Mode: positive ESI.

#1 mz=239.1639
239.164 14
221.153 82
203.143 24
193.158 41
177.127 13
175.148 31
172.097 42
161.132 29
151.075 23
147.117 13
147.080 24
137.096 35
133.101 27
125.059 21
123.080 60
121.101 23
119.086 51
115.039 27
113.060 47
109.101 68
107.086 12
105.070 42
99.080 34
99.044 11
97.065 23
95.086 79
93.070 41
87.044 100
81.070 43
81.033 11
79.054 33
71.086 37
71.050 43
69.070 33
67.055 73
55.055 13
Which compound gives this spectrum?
The ion is C14H23O3+. Confidence 1.00. Eluted at 3.4 min.
Peak assignments: 239.164 C14H23O3+ (precursor); 221.153 C14H21O2+ loss of H2O; 203.143 C14H19O+ loss of 2 H2O; 193.158 C13H21O+ loss of CH2O2; 177.127 C12H17O+ loss of C2H6O2; 175.148 C13H19+ loss of CH2O2 + H2O; 161.132 C12H17+ loss of C2H6O3; 151.075 C9H11O2+ loss of C5H12O; 147.117 C11H15+ loss of C3H8O3; 137.096 C9H13O+; 133.101 C10H13+; 125.059 C7H9O2+; 123.080 C8H11O+; 121.101 C9H13+; 119.086 C9H11+; 115.039 C5H7O3+; 113.060 C6H9O2+; 109.101 C8H13+; 107.086 C8H11+; 105.070 C8H9+; 99.080 C6H11O+; 99.044 C5H7O2+; 97.065 C6H9O+; 95.086 C7H11+; 93.070 C7H9+; 87.044 C4H7O2+; 81.070 C6H9+; 81.033 C5H5O+; 79.054 C6H7+; 71.086 C5H11+; 71.050 C4H7O+; 69.070 C5H9+; 67.055 C5H7+; 55.055 C4H7+

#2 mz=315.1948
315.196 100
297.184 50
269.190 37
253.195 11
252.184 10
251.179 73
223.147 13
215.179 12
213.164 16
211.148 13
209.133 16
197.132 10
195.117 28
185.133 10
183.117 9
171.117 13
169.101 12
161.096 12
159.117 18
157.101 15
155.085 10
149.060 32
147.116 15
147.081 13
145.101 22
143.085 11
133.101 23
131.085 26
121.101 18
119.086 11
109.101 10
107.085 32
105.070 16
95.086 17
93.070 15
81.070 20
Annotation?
Level 3: related to the [M+H-H2O]+ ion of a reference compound, CC1(C(=O)O)CCCC2(C)C1CCC13CC(CCC21)C1(CO)OC31, with -H2 (-2.0157 Da). Ion formula C20H27O3+. The scaffold is a hypothesis. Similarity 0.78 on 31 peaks. Eluted at 3.7 min.
Peak assignments: 315.196 C20H27O3+ (precursor); 297.184 C20H25O2+ loss of H2O; 269.190 C19H25O+ loss of CH2O2; 253.195 C19H25+ loss of CH2O3; 251.179 C19H23+ loss of CH2O2 + H2O; 223.147 C17H19+ loss of C3H8O3; 215.179 C16H23+; 213.164 C16H21+; 211.148 C16H19+; 209.133 C16H17+; 197.132 C15H17+; 195.117 C15H15+; 185.133 C14H17+; 183.117 C14H15+; 171.117 C13H15+; 169.101 C13H13+; 159.117 C12H15+; 157.101 C12H13+; 155.085 C12H11+; 147.116 C11H15+; 145.101 C11H13+; 143.085 C11H11+; 133.101 C10H13+; 131.085 C10H11+; 121.101 C9H13+; 119.086 C9H11+; 109.101 C8H13+; 107.085 C8H11+; 105.070 C8H9+; 95.086 C7H11+; 93.070 C7H9+; 81.070 C6H9+

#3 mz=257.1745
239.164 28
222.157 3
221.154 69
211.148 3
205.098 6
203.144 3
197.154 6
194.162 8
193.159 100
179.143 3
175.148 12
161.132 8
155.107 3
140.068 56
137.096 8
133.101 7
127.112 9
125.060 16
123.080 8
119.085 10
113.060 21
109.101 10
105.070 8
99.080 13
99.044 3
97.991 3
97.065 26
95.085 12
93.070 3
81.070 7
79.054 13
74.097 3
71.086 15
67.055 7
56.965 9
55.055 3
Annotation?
Ion C14H25O4+, likely [M+H]+ of C14H24O4; structure open. Confidence 0.92. Eluted at 3.7 min.
Peak assignments: 239.164 C14H23O3+ loss of H2O; 221.154 C14H21O2+ loss of 2 H2O; 197.154 C12H21O2+ loss of C2H4O2; 193.159 C13H21O+ loss of CH2O2 + H2O; 175.148 C13H19+ loss of CH6O4; 161.132 C12H17+ loss of C2H8O4; 137.096 C9H13O+; 133.101 C10H13+; 127.112 C8H15O+; 125.060 C7H9O2+; 123.080 C8H11O+; 119.085 C9H11+; 113.060 C6H9O2+; 109.101 C8H13+; 105.070 C8H9+; 99.080 C6H11O+; 97.065 C6H9O+; 95.085 C7H11+; 81.070 C6H9+; 79.054 C6H7+; 71.086 C5H11+; 67.055 C5H7+

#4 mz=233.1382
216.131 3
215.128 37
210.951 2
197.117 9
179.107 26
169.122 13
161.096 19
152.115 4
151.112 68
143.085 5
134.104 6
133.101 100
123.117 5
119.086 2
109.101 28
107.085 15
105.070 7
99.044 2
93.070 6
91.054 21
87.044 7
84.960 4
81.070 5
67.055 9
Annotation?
Ion C11H21O5+, likely [M+H]+ of C11H20O5; structure open. Confidence 0.99. Eluted at 3.2 min.
Candidates for C11H20O5 [M+H]+, with the chance of each: 3-hydroxyundecanedioic acid, O=C(O)CCCCCCCC(O)CC(=O)O, p=45%; not listed, p=55%
Peak assignments: 215.128 C11H19O4+ loss of H2O; 197.117 C11H17O3+ loss of 2 H2O; 179.107 C11H15O2+ loss of 3 H2O; 169.122 C10H17O2+ loss of CH2O2 + H2O; 161.096 C11H13O+ loss of H8O4; 151.112 C10H15O+ loss of CH6O4; 143.085 C11H11+ loss of H10O5; 133.101 C10H13+; 123.117 C9H15+; 109.101 C8H13+; 107.085 C8H11+; 105.070 C8H9+; 93.070 C7H9+; 91.054 C7H7+; 87.044 C4H7O2+; 81.070 C6H9+; 67.055 C5H7+

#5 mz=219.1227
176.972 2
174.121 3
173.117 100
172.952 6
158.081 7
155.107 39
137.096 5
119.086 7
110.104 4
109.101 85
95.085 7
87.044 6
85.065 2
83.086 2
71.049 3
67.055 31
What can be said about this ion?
Ion C10H19O5+, likely [M+H]+ of C10H18O5; structure open. Confidence 0.99. Eluted at 3.0 min.
Candidates for C10H18O5 [M+H]+, with the chance of each: 2-Hydroxydecanedioic acid, O=C(O)CCCCCCCC(O)C(=O)O, p=44%; not listed, p=56%
Peak assignments: 173.117 C9H17O3+ loss of CH2O2; 155.107 C9H15O2+ loss of CH2O2 + H2O; 137.096 C9H13O+ loss of CH6O4; 119.086 C9H11+; 109.101 C8H13+; 95.085 C7H11+; 87.044 C4H7O2+; 67.055 C5H7+

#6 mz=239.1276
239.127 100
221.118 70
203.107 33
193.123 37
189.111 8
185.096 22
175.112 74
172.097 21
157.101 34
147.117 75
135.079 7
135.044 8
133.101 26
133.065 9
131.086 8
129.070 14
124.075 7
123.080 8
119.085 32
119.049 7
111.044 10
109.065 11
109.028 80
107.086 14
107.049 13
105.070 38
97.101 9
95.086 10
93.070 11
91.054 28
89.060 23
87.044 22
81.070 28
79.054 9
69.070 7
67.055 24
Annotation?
The ion is C13H19O4+. Confidence 1.00. Eluted at 3.0 min.
Peak assignments: 239.127 C13H19O4+ (precursor); 221.118 C13H17O3+ loss of H2O; 203.107 C13H15O2+ loss of 2 H2O; 193.123 C12H17O2+ loss of CH2O2; 185.096 C13H13O+ loss of 3 H2O; 175.112 C12H15O+ loss of CH2O2 + H2O; 157.101 C12H13+ loss of CH6O4; 147.117 C11H15+ loss of C2H4O4; 135.044 C8H7O2+; 133.101 C10H13+; 133.065 C9H9O+; 131.086 C10H11+; 129.070 C10H9+; 123.080 C8H11O+; 119.085 C9H11+; 119.049 C8H7O+; 111.044 C6H7O2+; 109.065 C7H9O+; 109.028 C6H5O2+; 107.086 C8H11+; 107.049 C7H7O+; 105.070 C8H9+; 97.101 C7H13+; 95.086 C7H11+; 93.070 C7H9+; 91.054 C7H7+; 89.060 C4H9O2+; 87.044 C4H7O2+; 81.070 C6H9+; 79.054 C6H7+; 69.070 C5H9+; 67.055 C5H7+

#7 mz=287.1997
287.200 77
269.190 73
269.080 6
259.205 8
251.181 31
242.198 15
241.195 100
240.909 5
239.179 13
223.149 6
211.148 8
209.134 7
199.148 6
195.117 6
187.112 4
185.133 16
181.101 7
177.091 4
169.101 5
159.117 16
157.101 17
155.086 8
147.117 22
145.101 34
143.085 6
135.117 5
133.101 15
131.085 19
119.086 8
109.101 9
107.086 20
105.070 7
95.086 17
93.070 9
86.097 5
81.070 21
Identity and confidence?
The ion is C19H27O2+. Confidence 1.00. Eluted at 3.2 min.
Peak assignments: 287.200 C19H27O2+ (precursor); 269.190 C19H25O+ loss of H2O; 259.205 C18H27O+ loss of CO; 241.195 C18H25+ loss of CH2O2; 239.179 C18H23+ loss of CH4O2; 211.148 C16H19+ loss of C3H8O2; 199.148 C15H19+ loss of C4H8O2; 187.112 C13H15O+; 185.133 C14H17+; 177.091 C11H13O2+; 169.101 C13H13+; 159.117 C12H15+; 157.101 C12H13+; 155.086 C12H11+; 147.117 C11H15+; 145.101 C11H13+; 143.085 C11H11+; 135.117 C10H15+; 133.101 C10H13+; 131.085 C10H11+; 119.086 C9H11+; 109.101 C8H13+; 107.086 C8H11+; 105.070 C8H9+; 95.086 C7H11+; 93.070 C7H9+; 81.070 C6H9+

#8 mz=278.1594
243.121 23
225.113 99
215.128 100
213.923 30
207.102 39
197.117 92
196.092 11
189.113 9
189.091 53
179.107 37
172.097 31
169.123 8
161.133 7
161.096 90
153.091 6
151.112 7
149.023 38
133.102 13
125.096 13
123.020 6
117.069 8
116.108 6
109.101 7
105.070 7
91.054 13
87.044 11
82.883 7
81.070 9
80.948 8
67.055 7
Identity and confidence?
The ion is C12H24NO6+. Confidence 0.94. Eluted at 3.1 min.
Peak assignments: 225.113 C12H17O4+ loss of 2 H2O + NH3; 215.128 C11H19O4+ loss of CH5NO2; 207.102 C12H15O3+ loss of H9NO3; 197.117 C11H17O3+ loss of CH7NO3; 189.113 C9H17O4+ loss of C3H7NO2; 189.091 C12H13O2+ loss of H11NO4; 179.107 C11H15O2+ loss of CH9NO4; 172.097 C8H14NO3+; 169.123 C10H17O2+; 161.096 C11H13O+; 153.091 C9H13O2+; 151.112 C10H15O+; 149.023 C8H5O3+; 133.102 C10H13+; 125.096 C8H13O+; 117.069 C9H9+; 109.101 C8H13+; 105.070 C8H9+; 91.054 C7H7+; 87.044 C4H7O2+; 81.070 C6H9+; 67.055 C5H7+

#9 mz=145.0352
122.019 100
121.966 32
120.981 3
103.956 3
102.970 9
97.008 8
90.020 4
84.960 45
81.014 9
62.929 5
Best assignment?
Unknown. Eluted at 3.2 min.

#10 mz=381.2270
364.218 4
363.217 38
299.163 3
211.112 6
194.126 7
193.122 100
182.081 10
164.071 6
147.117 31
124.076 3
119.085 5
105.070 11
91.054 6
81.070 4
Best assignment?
The ion is C21H33O6+. Another ion of the same compound would help confirm this. Confidence 0.93. Eluted at 3.2 min.
Peak assignments: 363.217 C21H31O5+ loss of H2O; 193.122 C12H17O2+; 147.117 C11H15+; 119.085 C9H11+; 105.070 C8H9+; 91.054 C7H7+; 81.070 C6H9+

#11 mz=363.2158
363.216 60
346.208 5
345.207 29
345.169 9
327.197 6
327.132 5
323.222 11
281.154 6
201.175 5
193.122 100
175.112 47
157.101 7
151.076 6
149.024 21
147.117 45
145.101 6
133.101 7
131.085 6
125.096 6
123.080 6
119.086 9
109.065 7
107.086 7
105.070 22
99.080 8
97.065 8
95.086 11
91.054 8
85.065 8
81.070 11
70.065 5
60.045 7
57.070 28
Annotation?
The ion is C21H31O5+. Confidence 1.00. Eluted at 3.2 min.
Peak assignments: 363.216 C21H31O5+ (precursor); 345.207 C21H29O4+ loss of H2O; 281.154 C19H21O2+ loss of C2H10O3; 193.122 C12H17O2+; 175.112 C12H15O+; 157.101 C12H13+; 151.076 C9H11O2+; 149.024 C8H5O3+; 147.117 C11H15+; 145.101 C11H13+; 133.101 C10H13+; 131.085 C10H11+; 125.096 C8H13O+; 123.080 C8H11O+; 119.086 C9H11+; 109.065 C7H9O+; 107.086 C8H11+; 105.070 C8H9+; 99.080 C6H11O+; 97.065 C6H9O+; 95.086 C7H11+; 91.054 C7H7+; 85.065 C5H9O+; 81.070 C6H9+; 57.070 C4H9+

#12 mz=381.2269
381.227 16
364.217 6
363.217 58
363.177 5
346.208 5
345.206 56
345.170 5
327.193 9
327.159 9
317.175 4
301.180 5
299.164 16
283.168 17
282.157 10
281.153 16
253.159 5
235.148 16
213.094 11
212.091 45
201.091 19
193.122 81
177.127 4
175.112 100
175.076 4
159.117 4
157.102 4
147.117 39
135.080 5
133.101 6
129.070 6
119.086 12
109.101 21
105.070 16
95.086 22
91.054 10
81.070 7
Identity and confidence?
Best ion formula, uncertain: C21H33O6+. Another ion of the same compound would help confirm this. Confidence 0.88. Eluted at 3.7 min.
Peak assignments: 381.227 C21H33O6+ (precursor); 363.217 C21H31O5+ loss of H2O; 345.206 C21H29O4+ loss of 2 H2O; 317.175 C19H25O4+ loss of C2H8O2; 301.180 C19H25O3+ loss of C2H8O3; 299.164 C19H23O3+ loss of C2H10O3; 283.168 C19H23O2+ loss of C2H10O4; 281.153 C19H21O2+; 253.159 C18H21O+; 235.148 C18H19+; 201.091 C13H13O2+; 193.122 C12H17O2+; 177.127 C12H17O+; 175.112 C12H15O+; 175.076 C11H11O2+; 159.117 C12H15+; 157.102 C12H13+; 147.117 C11H15+; 135.080 C9H11O+; 133.101 C10H13+; 129.070 C10H9+; 119.086 C9H11+; 109.101 C8H13+; 105.070 C8H9+; 95.086 C7H11+; 91.054 C7H7+; 81.070 C6H9+

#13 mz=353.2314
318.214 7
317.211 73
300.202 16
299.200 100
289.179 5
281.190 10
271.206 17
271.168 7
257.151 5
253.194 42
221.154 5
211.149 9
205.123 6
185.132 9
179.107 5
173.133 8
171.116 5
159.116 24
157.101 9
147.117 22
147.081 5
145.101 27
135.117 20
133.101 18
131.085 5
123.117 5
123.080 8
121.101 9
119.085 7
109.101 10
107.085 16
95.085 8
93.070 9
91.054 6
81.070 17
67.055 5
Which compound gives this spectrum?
Ion C20H33O5+, likely [M+H]+ of C20H32O5; structure open. Confidence 0.96. Eluted at 3.5 min.
Peak assignments: 317.211 C20H29O3+ loss of 2 H2O; 299.200 C20H27O2+ loss of 3 H2O; 281.190 C20H25O+ loss of H8O4; 271.206 C19H27O+ loss of CH6O4; 271.168 C18H23O2+ loss of C2H10O3; 253.194 C19H25+; 221.154 C14H21O2+; 205.123 C13H17O2+; 185.132 C14H17+; 179.107 C11H15O2+; 173.133 C13H17+; 171.116 C13H15+; 159.116 C12H15+; 157.101 C12H13+; 147.117 C11H15+; 147.081 C10H11O+; 145.101 C11H13+; 135.117 C10H15+; 133.101 C10H13+; 131.085 C10H11+; 123.117 C9H15+; 123.080 C8H11O+; 121.101 C9H13+; 119.085 C9H11+; 109.101 C8H13+; 107.085 C8H11+; 95.085 C7H11+; 93.070 C7H9+; 91.054 C7H7+; 81.070 C6H9+; 67.055 C5H7+

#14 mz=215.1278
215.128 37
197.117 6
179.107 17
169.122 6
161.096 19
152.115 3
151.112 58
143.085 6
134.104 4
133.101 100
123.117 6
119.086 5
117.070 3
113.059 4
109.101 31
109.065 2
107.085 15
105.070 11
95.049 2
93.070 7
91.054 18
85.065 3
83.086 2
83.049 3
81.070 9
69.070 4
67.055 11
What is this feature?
C11H18O4, [M+H]+: 2-Undecenedioic acid or an isomer (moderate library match). OC(=O)CCCCCCCC=CC(=O)O. Class: Fatty Acyls. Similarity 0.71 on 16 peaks. Eluted at 3.2 min.
Peak assignments: 215.128 C11H19O4+ (precursor); 151.112 C10H15O+ loss of CH2O2 + H2O; 133.101 C10H13+ loss of CH6O4; 123.117 C9H15+ loss of C2H4O4; 113.059 C6H9O2+; 109.101 C8H13+; 109.065 C7H9O+; 107.085 C8H11+; 105.070 C8H9+; 95.049 C6H7O+; 93.070 C7H9+; 91.054 C7H7+; 85.065 C5H9O+; 83.049 C5H7O+; 81.070 C6H9+

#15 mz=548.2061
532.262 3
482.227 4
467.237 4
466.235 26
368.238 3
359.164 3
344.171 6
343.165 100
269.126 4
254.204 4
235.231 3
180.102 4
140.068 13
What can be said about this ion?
Not annotated. Eluted at 3.3 min.

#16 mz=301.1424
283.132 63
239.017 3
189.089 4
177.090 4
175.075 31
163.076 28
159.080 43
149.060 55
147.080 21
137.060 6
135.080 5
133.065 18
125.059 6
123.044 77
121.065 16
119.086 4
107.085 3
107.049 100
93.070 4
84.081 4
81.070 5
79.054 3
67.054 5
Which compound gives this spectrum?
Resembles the [M+H-H2O]+ spectrum of Enterodiol (OCC(Cc1cccc(O)c1)C(CO)Cc1cccc(O)c1, m/z 285.1485); the precursor differs by +O. That gives C18H21O4+. The formula is firmer than the structure. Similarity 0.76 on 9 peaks. Eluted at 3.1 min.
Peak assignments: 283.132 C18H19O3+ loss of H2O; 177.090 C11H13O2+; 175.075 C11H11O2+; 163.076 C10H11O2+; 159.080 C11H11O+; 149.060 C9H9O2+; 147.080 C10H11O+; 137.060 C8H9O2+; 135.080 C9H11O+; 133.065 C9H9O+; 125.059 C7H9O2+; 123.044 C7H7O2+; 121.065 C8H9O+; 119.086 C9H11+; 107.049 C7H7O+; 79.054 C6H7+

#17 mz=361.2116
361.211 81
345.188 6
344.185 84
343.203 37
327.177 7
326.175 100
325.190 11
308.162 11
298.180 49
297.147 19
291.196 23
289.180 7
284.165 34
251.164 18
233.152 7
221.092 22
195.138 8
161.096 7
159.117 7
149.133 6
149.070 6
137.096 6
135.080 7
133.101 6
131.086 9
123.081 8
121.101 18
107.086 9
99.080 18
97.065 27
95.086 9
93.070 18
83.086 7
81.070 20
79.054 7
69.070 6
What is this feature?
The ion is C20H29N2O4+. Confidence 0.99. Eluted at 3.5 min.
Peak assignments: 361.211 C20H29N2O4+ (precursor); 344.185 C20H26NO4+ loss of NH3; 343.203 C20H27N2O3+ loss of H2O; 326.175 C20H24NO3+ loss of H2O + NH3; 325.190 C20H25N2O2+ loss of 2 H2O; 298.180 C19H24NO2+ loss of CH5NO2; 291.196 C18H27O3+ loss of C2H2N2O; 289.180 C18H25O3+ loss of C2H4N2O; 284.165 C18H22NO2+ loss of C2H7NO2; 251.164 C15H23O3+; 221.092 C11H13N2O3+; 195.138 C12H19O2+; 161.096 C11H13O+; 159.117 C12H15+; 149.133 C11H17+; 149.070 C8H9N2O+; 137.096 C9H13O+; 135.080 C9H11O+; 133.101 C10H13+; 131.086 C10H11+; 123.081 C8H11O+; 121.101 C9H13+; 107.086 C8H11+; 99.080 C6H11O+; 97.065 C6H9O+; 95.086 C7H11+; 93.070 C7H9+; 83.086 C6H11+; 81.070 C6H9+; 79.054 C6H7+; 69.070 C5H9+

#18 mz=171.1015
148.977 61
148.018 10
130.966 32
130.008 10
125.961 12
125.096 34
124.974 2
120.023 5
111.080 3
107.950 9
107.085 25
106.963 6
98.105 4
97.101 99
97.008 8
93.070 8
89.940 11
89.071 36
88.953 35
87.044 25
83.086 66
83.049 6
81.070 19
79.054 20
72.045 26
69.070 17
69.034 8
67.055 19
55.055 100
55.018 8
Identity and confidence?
The ion is C9H15O3+. Class: Lactones. Confidence 1.00. Eluted at 3.2 min.
Peak assignments: 125.096 C8H13O+ loss of CH2O2; 107.085 C8H11+ loss of CH2O2 + H2O; 97.101 C7H13+ loss of C2H2O3; 93.070 C7H9+ loss of C2H6O3; 87.044 C4H7O2+ loss of C5H8O; 83.086 C6H11+ loss of C3H4O3; 83.049 C5H7O+ loss of C4H8O2; 81.070 C6H9+ loss of C3H6O3; 79.054 C6H7+ loss of C3H8O3; 69.070 C5H9+; 69.034 C4H5O+; 67.055 C5H7+; 55.055 C4H7+; 55.018 C3H3O+

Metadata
Organism: Mus musculus
MS platform: Q Exactive
Preparation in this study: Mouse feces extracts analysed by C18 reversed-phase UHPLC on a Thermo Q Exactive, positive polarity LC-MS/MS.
Material: feces
Medium: low-fat diet
Genotype: wild type
Title: SEED - Fpr1
